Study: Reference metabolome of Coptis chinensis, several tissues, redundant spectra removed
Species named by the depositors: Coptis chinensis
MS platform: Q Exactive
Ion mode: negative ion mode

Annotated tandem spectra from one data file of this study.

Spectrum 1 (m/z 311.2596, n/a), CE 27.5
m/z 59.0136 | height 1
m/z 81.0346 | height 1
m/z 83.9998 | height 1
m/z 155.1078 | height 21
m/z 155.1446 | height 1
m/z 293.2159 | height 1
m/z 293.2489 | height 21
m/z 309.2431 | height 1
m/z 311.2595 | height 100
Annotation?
Composition C19H35O3-; not identified further. Likely class: Fatty Acyls.
Assigned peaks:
  311.2595 C19H35O3- (precursor)
  293.2489 C19H33O2- (loss of H2O)
  155.1078 C9H15O2-

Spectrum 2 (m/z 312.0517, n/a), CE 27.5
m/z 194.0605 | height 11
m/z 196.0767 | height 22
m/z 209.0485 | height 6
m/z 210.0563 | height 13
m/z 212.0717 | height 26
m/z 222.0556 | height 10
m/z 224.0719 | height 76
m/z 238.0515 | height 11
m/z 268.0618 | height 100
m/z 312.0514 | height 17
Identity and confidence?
Likely formula C16H11NO6 ([M-H]-, ion C16H10NO6-).
Assigned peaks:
  312.0514 C16H10NO6- (precursor)
  268.0618 C15H10NO4- (loss of CO2)
  238.0515 C14H8NO3- (loss of C2H2O3)
  224.0719 C14H10NO2- (loss of C2O4)
  222.0556 C14H8NO2- (loss of C2H2O4)
  212.0717 C13H10NO2- (loss of C3O4)
  210.0563 C13H8NO2-
  196.0767 C13H10NO-
  194.0605 C13H8NO-

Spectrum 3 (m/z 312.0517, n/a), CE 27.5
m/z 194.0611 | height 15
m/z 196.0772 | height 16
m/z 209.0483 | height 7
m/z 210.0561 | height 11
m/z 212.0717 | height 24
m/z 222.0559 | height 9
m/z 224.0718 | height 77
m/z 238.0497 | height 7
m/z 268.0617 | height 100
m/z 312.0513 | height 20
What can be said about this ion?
Likely formula C16H11NO6 ([M-H]-, ion C16H10NO6-).
Assigned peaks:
  312.0513 C16H10NO6- (precursor)
  268.0617 C15H10NO4- (loss of CO2)
  224.0718 C14H10NO2- (loss of C2O4)
  222.0559 C14H8NO2- (loss of C2H2O4)
  212.0717 C13H10NO2- (loss of C3O4)
  210.0561 C13H8NO2-
  196.0772 C13H10NO-
  194.0611 C13H8NO-
